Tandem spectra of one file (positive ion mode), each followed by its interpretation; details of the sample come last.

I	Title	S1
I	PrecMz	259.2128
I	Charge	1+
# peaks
60.055 155
84.044 62 [C4H6NO+]
114.066 649 [C4H8N3O+]
114.128 153 [C7H16N+]
168.138 999 [C10H18NO+]
200.164 210 [C11H22NO2+]
210.160 488 [C11H20N3O+]
213.127 48
242.186 72 [C12H24N3O2+]
259.213 209 [C12H27N4O2+ precursor]
END
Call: Ion C12H27N4O2+, likely [M+H]+ of C12H26N4O2; structure open. Class: Carboxylic acids and derivatives. tR 6.3 min.

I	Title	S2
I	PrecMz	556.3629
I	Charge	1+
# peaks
121.064 23 [C8H9O+]
146.096 32 [C10H12N+]
148.112 516 [C10H14N+]
150.128 185 [C10H16N+]
164.107 27 [C10H14NO+]
166.122 43 [C10H16NO+]
290.211 73 [C18H28NO2+]
452.276 23
468.274 28 [C28H38NO5+]
538.352 56 [C33H48NO5+]
556.363 999 [C33H50NO6+ precursor]
END
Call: Level 4: C33H50NO6+. tR 9.7 min.

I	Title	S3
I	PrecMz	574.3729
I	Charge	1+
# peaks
122.096 145 [C8H12N+]
140.107 206 [C8H14NO+]
166.122 999 [C10H16NO+]
308.222 242 [C18H30NO3+]
514.354 43 [C31H48NO5+]
556.363 137 [C33H50NO6+]
574.373 954 [C33H52NO7+ precursor]
END
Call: Ion formula probably C33H52NO7+. This ion alone may not settle the call. tR 9.7 min.

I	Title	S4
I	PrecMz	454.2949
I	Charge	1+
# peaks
86.096 6 [C5H12N+]
104.107 104 [C5H14NO+]
124.075 6 [C7H10NO+]
132.102 35 [C6H14NO2+]
133.089 36
146.096 118 [C10H12N+]
147.104 13 [C10H13N+•]
158.095 7
159.103 9
160.111 8
200.142 6
201.150 11
454.296 999 [C28H40NO4+ precursor]
END
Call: Ion C28H40NO4+; neutral C28H39NO4, RDBE 10; structure open. tR 10.4 min.

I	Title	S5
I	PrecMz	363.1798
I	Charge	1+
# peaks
107.085 66 [C8H11+]
151.075 70 [C9H11O2+]
163.075 66 [C10H11O2+]
191.070 86 [C11H11O3+]
215.107 73 [C14H15O2+]
219.101 76 [C13H15O3+]
243.101 66 [C15H15O3+]
243.138 87 [C16H19O2+]
245.117 126 [C15H17O3+]
257.152 74 [C17H21O2+]
261.148 178 [C16H21O3+]
285.149 123 [C18H21O3+]
299.164 127 [C19H23O3+]
303.159 999 [C18H23O4+]
317.174 98 [C19H25O4+]
327.159 80 [C20H23O4+]
345.169 490 [C20H25O5+]
363.178 332 [C20H27O6+ precursor]
END
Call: Ion C20H27O6+, likely [M+H]+ of C20H26O6; structure open. tR 10.5 min.

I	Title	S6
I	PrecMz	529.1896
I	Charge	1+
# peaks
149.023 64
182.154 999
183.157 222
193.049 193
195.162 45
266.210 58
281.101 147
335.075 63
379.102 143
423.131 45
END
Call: Unknown. tR 10.6 min.

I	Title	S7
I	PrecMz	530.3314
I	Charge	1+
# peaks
100.112 44 [C6H14N+]
129.090 23 [C7H13O2+]
137.060 64 [C8H9O2+]
144.102 59 [C7H14NO2+]
182.154 160 [C11H20NO+]
183.157 114
236.149 123 [C10H22NO5+]
249.185 34 [C16H25O2+]
277.180 53 [C17H25O3+]
295.189 30 [C17H27O4+]
512.321 508 [C27H46NO8+]
530.331 999 [C27H48NO9+ precursor]
END
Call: Level 4: C27H47NO9 | [M+H]+. tR 10.7 min.

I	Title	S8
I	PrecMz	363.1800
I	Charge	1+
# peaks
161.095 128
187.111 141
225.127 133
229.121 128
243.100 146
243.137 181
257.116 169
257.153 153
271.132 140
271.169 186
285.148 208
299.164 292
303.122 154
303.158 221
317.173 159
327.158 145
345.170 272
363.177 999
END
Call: Not annotated. tR 11.1 min.

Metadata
Source given for the study: environmental samples
Acquired on: Q Exactive
Preparation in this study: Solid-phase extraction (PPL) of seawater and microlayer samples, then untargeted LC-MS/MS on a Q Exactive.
Run details: material: dissolved organic matter; setting: seaspray mesocosm; extract: solid-phase extraction (PPL)
Study: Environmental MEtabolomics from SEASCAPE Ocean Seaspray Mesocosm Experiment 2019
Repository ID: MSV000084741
